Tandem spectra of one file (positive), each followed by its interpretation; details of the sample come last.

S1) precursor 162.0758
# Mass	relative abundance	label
55.0180	5	C3H3O+
62.9818	11
70.0650	8	C4H8N+
72.0442	16	C3H6NO+
74.0598	9	C3H8NO+
84.9594	10
90.0547	18	C3H8NO2+
91.0539	4
102.0547	54	C4H8NO2+
105.0696	6
107.0852	5
111.0230	8
117.0695	5
120.0804	4
126.0546	17	C6H8NO2+
135.0436	4
135.0800	5
140.0295	9
144.0651	100	C6H10NO3+
145.0682	6
148.0181	8
162.0758	5	C6H12NO4+ precursor
ID: C6H12NO4+; most likely C6H11NO4 as [M+H]+. No structure assigned. Retention time: 0.4 min.

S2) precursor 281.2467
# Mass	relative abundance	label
55.0544	34	C4H7+
57.0700	37	C4H9+
67.0542	28	C5H7+
69.0698	88	C5H9+
81.0697	61	C6H9+
83.0853	89	C6H11+
95.0853	64	C7H11+
97.1009	100	C7H13+
109.1010	50	C8H13+
111.1165	52	C8H15+
119.0852	28	C9H11+
121.1009	25	C9H13+
123.1163	23	C9H15+
133.1008	39	C10H13+
135.1165	25	C10H15+
136.0614	56
147.1164	33	C11H15+
149.1322	24	C11H17+
161.1319	30
175.1477	24
245.2257	68	C18H29+
263.2361	62	C18H31O+
ID: Composition C18H33O2+; not identified further. Likely class: Fatty Acyls. Retention time: 0.4 min.

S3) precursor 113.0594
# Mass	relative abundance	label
53.0024	3	C3HO+
57.0336	5	C3H5O+
67.0542	27	C5H7+
68.0494	14
69.0334	57	C4H5O+
69.0698	8	C5H9+
70.0286	19
70.0650	4
71.0490	16	C4H7O+
72.9370	12
79.0541	4
84.0805	2
85.0645	7	C5H9O+
90.9474	7
95.0126	2
95.0489	23	C6H7O+
95.0852	4
96.0077	13
96.0442	2
96.0805	9
108.9579	3
113.0593	100	C6H9O2+ precursor
ID: Composition C6H9O2+; not identified further. Retention time: 0.4 min.
Structure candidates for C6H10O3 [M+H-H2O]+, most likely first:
- (Hydroxyethyl)methacrylate, C=C(C)C(=O)OCCO: 0.14
- other: 0.86

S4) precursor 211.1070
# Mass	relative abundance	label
57.0700	19	C4H9+
70.0650	2
81.0333	2
85.0645	3
123.0436	3
128.0339	2
134.0597	9	C8H8NO+
140.0702	9	C7H10NO2+
151.0863	3
152.0701	100	C8H10NO2+
153.0738	4
165.0542	3
169.0968	3
170.0806	7	C8H12NO3+
193.1220	2
194.0798	2
195.0763	2
211.1073	65	C10H15N2O3+ precursor
ID: Composition C10H15N2O3+; not identified further. Retention time: 0.4 min.
Structure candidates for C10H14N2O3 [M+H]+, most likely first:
- CC(=O)NCc1c(CO)cnc(C)c1O: 0.14
- CC(=O)NCc1c(O)c(=O)cc(C)n1C: 0.05
- other: 0.81

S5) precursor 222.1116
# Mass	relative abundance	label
58.0653	38
69.0334	6	C4H5O+
81.0697	5	C6H9+
91.0539	11	C7H7+
95.0489	8	C6H7O+
95.0853	6	C7H11+
111.0438	14	C6H7O2+
119.0489	43	C8H7O+
122.0540	22
135.0438	11	C8H7O2+
147.0800	6	C10H11O+
149.0229	17	C8H5O3+
149.0594	8	C9H9O2+
163.0384	13	C9H7O3+
175.0748	11	C11H11O2+
177.0905	7	C11H13O2+
178.1222	45	C11H16NO+
181.0853	17	C10H13O3+
199.0072	8
203.0694	7
205.0848	14	C12H13O3+
222.1120	100	C12H16NO3+ precursor
ID: Composition C12H16NO3+; not identified further. Retention time: 0.4 min.

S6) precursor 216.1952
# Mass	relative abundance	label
57.0700	1	C4H9+
72.0806	1	C4H10N+
76.0755	24	C3H10NO+
85.0645	3	C5H9O+
116.1066	43	C6H14NO+
117.1100	1
123.1164	2	C9H15+
139.0723	1
160.1327	1
216.1952	100	C12H26NO2+ precursor
ID: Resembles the [M+H]+ spectrum of 4-Hydroxy-1-(2-hydroxyethyl)-2,2,6,6-tetramethylpiperidine (CC1(C)CC(O)CC(C)(C)N1CCO, m/z 202.1802); the precursor differs by +CH2. So [M+H]+ of C12H25NO2. The formula is firmer than the structure. Retention time: 0.5 min.

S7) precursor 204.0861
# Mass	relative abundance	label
55.0179	3
60.0445	3
69.0333	2
86.0598	86	C4H8NO+
86.0962	13	C5H12N+
87.0438	18	C4H7O2+
98.0598	3
100.0390	4	C4H6NO2+
101.0231	9	C4H5O3+
104.0704	5	C4H10NO2+
140.0702	100	C7H10NO2+
141.0738	4
144.0803	4
168.0650	56	C8H10NO3+
169.0685	2
177.0543	5
177.0902	3
185.9894	3
186.0756	40	C8H12NO4+
187.0775	2
204.0861	5	C8H14NO5+ precursor
ID: C8H14NO5+; most likely C8H13NO5 as [M+H]+. No structure assigned. Likely class: Carboxylic acids and derivatives. Retention time: 0.5 min.
Structure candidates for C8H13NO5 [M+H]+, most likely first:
- 4-(3-carboxypropylamino)-4-oxobutanoic acid, O=C(O)CCCNC(=O)CCC(=O)O (in silico): 0.18
- other: 0.82

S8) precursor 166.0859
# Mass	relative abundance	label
84.9594	18
102.9699	4
103.0538	2
107.0487	2
120.0804	100	C8H10N+
121.0838	6
131.0488	4
138.0545	6	C7H8NO2+
166.0856	6	C9H12NO2+ precursor
ID: Composition C9H12NO2+; not identified further. Retention time: 0.5 min.

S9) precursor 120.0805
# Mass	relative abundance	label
60.0445	1
61.0108	1
65.0386	3	C5H5+
78.0371	1
79.0541	2	C6H7+
91.0540	5	C7H7+
92.0492	17	C6H6N+
93.0447	1
93.0697	10	C7H9+
95.0487	1
97.0074	1
103.0540	19	C8H7+
104.0570	1
110.0598	1
120.0805	100	C8H10N+ precursor
ID: Composition C8H10N+; not identified further. Retention time: 0.5 min.

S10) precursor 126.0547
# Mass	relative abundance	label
55.0545	2
67.0542	3
70.0650	100	C4H8N+
71.0490	3
71.0683	3
79.0540	4
81.0332	4	C5H5O+
81.0697	10
82.0649	7	C5H8N+
83.0489	3
84.0442	5	C4H6NO+
84.9594	15
85.0506	2
98.0598	28	C5H8NO+
99.0438	3
102.9701	5
108.0441	3
109.0282	6	C6H5O2+
109.0645	3
110.0234	8	C5H4NO2+
120.9805	3
126.0546	55	C6H8NO2+ precursor
ID: Composition C6H8NO2+; not identified further. Retention time: 0.5 min.

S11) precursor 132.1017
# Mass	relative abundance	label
56.9649	10
69.0698	24	C5H9+
70.0731	4
71.0490	16	C4H7O+
72.0806	22	C4H10N+
79.0176	6
86.0961	100	C5H12N+
87.0996	4
88.0039	17
88.0229	27
89.0016	8
91.0539	7
97.0093	12
97.0283	9
99.0027	4
103.0539	8
105.0696	25
113.0593	9
114.0909	4	C6H12NO+
115.9637	4
122.0190	7
132.1014	5	C6H14NO2+ precursor
ID: C6H14NO2+; most likely C6H13NO2 as [M+H]+. No structure assigned. Likely class: Carboxylic acids and derivatives. Retention time: 0.5 min.
Structure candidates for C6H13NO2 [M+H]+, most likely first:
- Leucine, CC(C)CC(N)C(=O)O: 0.47
- Isoleucine, CCC(C)C(N)C(=O)O: 0.08
- Norleucine, CCCCC(N)C(=O)O: 0.03
- other: 0.42

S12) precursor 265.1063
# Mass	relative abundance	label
67.0542	38	C5H7+
69.0698	14	C5H9+
81.0697	18	C6H9+
83.0489	9	C5H7O+
83.0853	13	C6H11+
95.0489	100	C6H7O+
95.0852	21	C7H11+
109.1009	13	C8H13+
121.1007	12	C9H13+
135.1165	9	C10H15+
139.0387	16	C7H7O3+
153.0542	22	C8H9O3+
168.0776	17	C9H12O3+•
191.0700	16	C11H11O3+
197.0438	15	C9H9O5+
203.1061	17	C13H15O2+
218.0334	10
219.0655	17	C12H11O4+
219.1008	14	C13H15O3+
247.0958	28	C14H15O4+
247.2414	9
265.1068	33	C14H17O5+ precursor
ID: Composition C14H17O5+; not identified further. Retention time: 0.5 min.

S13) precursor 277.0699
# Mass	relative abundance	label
67.0541	5	C5H7+
81.0697	7	C6H9+
93.0698	5	C7H9+
95.0853	7
107.0854	7
121.1008	6
163.1476	11
175.0749	10	C11H11O2+
177.0903	10	C11H13O2+
203.0697	44	C12H11O3+
205.0855	15	C12H13O3+
217.0847	8
231.0646	100	C13H11O4+
232.0682	7
233.0801	36	C13H13O4+
253.8802	6
258.0835	7
259.0593	81	C14H11O5+
259.0928	5
260.0623	7
261.0750	4
277.0699	18	C14H13O6+ precursor
ID: C14H13O6+; most likely C14H12O6 as [M+H]+. No structure assigned. Retention time: 0.5 min.

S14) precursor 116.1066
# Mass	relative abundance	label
55.0544	2	C4H7+
56.0496	4	C3H6N+
56.9650	1
57.0336	2	C3H5O+
57.0700	30	C4H9+
59.0494	1	C3H7O+
69.0335	1
69.0698	6	C5H9+
70.0650	11	C4H8N+
70.0731	1
71.0490	3	C4H7O+
72.0807	2	C4H10N+
73.0283	1
74.0599	2	C3H8NO+
84.0442	6
84.0806	5	C5H10N+
87.0677	2
88.0755	2	C4H10NO+
98.0598	9
98.0963	6	C6H12N+
99.0438	2
116.1067	100	C6H14NO+ precursor
ID: Composition C6H14NO+; not identified further. Possibly formed in the source. Retention time: 0.5 min.

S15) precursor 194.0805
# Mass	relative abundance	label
79.0540	4
81.0697	37	C6H9+
89.0594	7	C4H9O2+
95.0853	6	C7H11+
105.0696	8	C8H9+
109.0645	42	C7H9O+
112.0754	5	C6H10NO+
113.9633	11
123.0437	9	C7H7O2+
123.0802	4	C8H11O+
131.9740	7
133.0645	12	C9H9O+
136.0390	4	C7H6NO2+
137.0594	100	C8H9O2+
140.0338	4
150.0909	7	C9H12NO+
151.0386	7	C8H7O3+
151.0749	15	C9H11O2+
161.0591	4
172.9915	5
178.0853	25
179.0697	8
ID: Composition C10H12NO3+; not identified further. Retention time: 0.6 min.

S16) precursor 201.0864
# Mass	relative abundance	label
86.0598	8	C4H8NO+
93.0697	5	C7H9+
101.0595	8	C5H9O2+
102.0911	9	C5H12NO+
115.9790	5
127.0862	9	C6H11N2O+
131.9740	17
137.0955	4
139.0728	12
139.0864	25	C7H11N2O+
140.0701	20	C7H10NO2+
146.9609	4
149.9844	10
155.0811	100	C7H11N2O2+
156.0846	5
157.0966	7	C7H13N2O2+
159.9691	7
165.0907	11
177.9794	11
183.0762	67	C8H11N2O3+
183.1009	6
201.0887	8	C8H13N2O4+ precursor
ID: C8H13N2O4+; most likely C8H12N2O4 as [M+H]+. No structure assigned. Retention time: 0.6 min.

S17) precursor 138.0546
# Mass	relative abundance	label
53.0388	2	C4H5+
56.9649	3
67.0541	1	C5H7+
79.0541	2	C6H7+
81.0696	2
83.0490	2	C5H7O+
91.0540	1
93.0571	2
93.0697	3
94.0649	17	C6H8N+
95.0489	4	C6H7O+
95.0852	1
97.0645	2
109.0281	3	C6H5O2+
110.0599	2	C6H8NO+
111.0438	3	C6H7O2+
114.9706	3
115.9697	2
120.0441	10	C7H6NO+
121.0280	2	C7H5O2+
127.0386	3
138.0546	100	C7H8NO2+ precursor
ID: Composition C7H8NO2+; not identified further. Retention time: 0.6 min.

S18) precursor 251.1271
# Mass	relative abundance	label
67.0542	22	C5H7+
69.0698	6	C5H9+
95.0489	100	C6H7O+
96.0521	7
109.0281	12	C6H5O2+
109.0645	5	C7H9O+
111.0801	3
137.0594	10	C8H9O2+
139.0749	5	C8H11O2+
165.0541	13	C9H9O3+
177.0905	12	C11H13O2+
181.0492	5	C9H9O4+
183.0647	20	C9H11O4+
187.1114	4
191.0696	8	C11H11O3+
191.1060	4
201.0749	9
205.0856	5	C12H13O3+
205.1217	15	C13H17O2+
233.0810	6
233.1164	21	C14H17O3+
251.1272	11	C14H19O4+ precursor
ID: C14H19O4+; most likely C14H18O4 as [M+H]+. No structure assigned. Retention time: 0.7 min.
Structure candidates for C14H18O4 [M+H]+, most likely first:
- CC=CC=CC(=O)CCC1(C)OC(O)=C(C)C1=O: 0.15
- CC=CC=CC(=O)C1CC(C)(O)C(O)=C(C)C1=O (in silico): 0.03
- other: 0.82

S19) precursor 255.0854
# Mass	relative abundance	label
57.0337	14	C3H5O+
57.0701	16	C4H9+
69.0699	17	C5H9+
81.0698	16	C6H9+
83.0854	15	C6H11+
93.0697	13	C7H9+
95.0852	20	C7H11+
97.1010	13
105.9777	14
107.0852	22	C8H11+
117.0696	13	C9H9+
135.0802	100	C9H11O+
145.0644	19	C10H9O+
149.0595	15	C9H9O2+
163.0749	89	C10H11O2+
174.0213	33
181.0855	15	C10H13O3+
191.0699	86	C11H11O3+
195.0839	22
209.0800	37	C11H13O4+
213.0133	13
237.0750	19	C12H13O5+
ID: C12H15O6+; most likely C12H14O6 as [M+H]+. No structure assigned. Retention time: 0.7 min.

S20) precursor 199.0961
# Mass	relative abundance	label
57.0336	2	C3H5O+
71.0490	3	C4H7O+
83.0489	3	C5H7O+
93.0697	3	C7H9+
97.0282	2	C5H5O2+
107.0853	2	C8H11+
111.0438	8	C6H7O2+
111.0802	3	C7H11O+
117.0696	1	C9H9+
121.0645	3	C8H9O+
125.0231	4	C6H5O3+
125.0594	3	C7H9O2+
135.0801	5	C9H11O+
139.0387	4	C7H7O3+
139.0751	5	C8H11O2+
142.0497	4
153.0907	9	C9H13O2+
163.0750	25	C10H11O2+
164.0782	2
180.1014	2
181.0856	8	C10H13O3+
199.0962	100	C10H15O4+ precursor
ID: C10H15O4+; most likely C10H14O4 as [M+H]+. No structure assigned. Retention time: 0.8 min.

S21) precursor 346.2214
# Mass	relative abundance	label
57.0701	3
62.0601	5	C2H8NO+
81.0697	6	C6H9+
84.0806	6	C5H10N+
85.0646	5	C5H9O+
95.0489	3
99.0437	3
101.0232	6	C4H5O3+
102.0911	78	C5H12NO+
103.0948	2
123.1166	19	C9H15+
125.0596	4	C7H9O2+
128.1067	4	C7H14NO+
144.0649	2
145.0492	9	C6H9O4+
184.1691	3
188.0916	4	C8H14NO4+
189.0755	15	C8H13O5+
206.1020	19	C8H16NO5+
246.1331	78	C11H20NO5+
247.1365	5
346.2214	100	C17H32NO6+ precursor
ID: C17H32NO6+; most likely C17H31NO6 as [M+H]+. No structure assigned. Retention time: 0.8 min.
Structure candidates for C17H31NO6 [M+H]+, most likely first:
- CC1(C)CC(O)CC(C)(C)N1CCOC(=O)CCC(=O)OCCO (in silico): 0.16
- COC(=O)CC(OCCN1C(C)(C)CC(O)CC1(C)C)C(=O)OC: 0.03
- other: 0.81

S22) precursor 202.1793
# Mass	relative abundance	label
62.0601	15	C2H8NO+
81.0698	3	C6H9+
83.0489	3	C5H7O+
85.0282	3	C4H5O2+
85.0645	3	C5H9O+
93.0696	3	C7H9+
95.0852	4	C7H11+
102.0547	4	C4H8NO2+
102.0911	33	C5H12NO+
118.0859	4	C5H12NO2+
119.0854	3
123.1165	11	C9H15+
128.0305	4
137.0357	10
142.0321	5
144.0804	6
147.0801	3
149.0453	6
163.0747	3
165.0928	4
175.0748	6
202.1797	100	C11H24NO2+ precursor
ID: Composition C11H24NO2+; not identified further. Retention time: 0.8 min.

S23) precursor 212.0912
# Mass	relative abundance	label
57.0701	100	C4H9+
70.0650	12	C4H8N+
85.0282	11	C4H5O2+
85.0646	14	C5H9O+
95.0489	8	C6H7O+
107.0489	16	C7H7O+
111.0438	19	C6H7O2+
121.0645	8	C8H9O+
125.0595	22	C7H9O2+
128.0340	14	C5H6NO3+
131.0489	9	C9H7O+
135.0438	15	C8H7O2+
149.0594	34	C9H9O2+
151.0730	28
153.0543	27	C8H9O3+
156.0650	7	C7H10NO3+
167.0699	14	C9H11O3+
170.0527	19
170.0807	38	C8H12NO3+
177.0544	12	C10H9O3+
195.0648	43	C10H11O4+
212.0906	11	C10H14NO4+ precursor
ID: Composition C10H14NO4+; not identified further. Retention time: 0.8 min.

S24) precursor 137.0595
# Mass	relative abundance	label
53.0388	14	C4H5+
55.0180	7	C3H3O+
67.0542	9	C5H7+
79.0541	11	C6H7+
81.0334	5	C5H5O+
81.0697	41	C6H9+
91.0540	24	C7H7+
93.0697	5	C7H9+
94.0288	3
94.0649	8
95.0489	14	C6H7O+
95.0853	7
108.0439	3
109.0281	58	C6H5O2+
109.0645	28	C7H9O+
109.1010	4
110.0600	8
114.9706	12
119.0489	16	C8H7O+
120.0441	35
127.0386	51
137.0593	100	C8H9O2+ precursor
ID: Composition C8H9O2+; not identified further. Retention time: 0.8 min.
Structure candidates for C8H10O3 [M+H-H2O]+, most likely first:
- Hydroxytyrosol, OCCc1ccc(O)c(O)c1: 0.12
- other: 0.88

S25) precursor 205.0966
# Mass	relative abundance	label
95.0488	2
105.0695	2
118.0648	4	C8H8N+
121.0642	2
126.0369	6
132.0802	3	C9H10N+
144.0805	10	C10H10N+
145.0648	2
145.1008	2
146.0597	60	C9H8NO+
147.0632	3
159.0913	7	C10H11N2+
159.1164	3
163.0746	2
170.0594	3	C11H8NO+
177.0543	11
177.0902	5
187.0738	3
187.1111	2
188.0346	9
188.0701	100	C11H10NO2+
189.0736	8
ID: C11H12N2O2, [M+H]+: Tryptophan or an isomer (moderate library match). NC(Cc1c[nH]c2ccccc12)C(=O)O Ambiguous: O=C(O)CNCc1c[nH]c2ccccc12 fits too. (Indoles and derivatives). Retention time: 0.9 min.

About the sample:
Organism or sample type: Alternaria
Mass spectrometer: Q Exactive
Study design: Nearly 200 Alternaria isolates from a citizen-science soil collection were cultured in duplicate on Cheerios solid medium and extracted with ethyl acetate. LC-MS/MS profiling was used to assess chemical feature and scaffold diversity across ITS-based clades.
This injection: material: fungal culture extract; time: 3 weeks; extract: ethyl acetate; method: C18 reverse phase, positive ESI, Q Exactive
Project: Chemical and Genetic Fungal Diversity
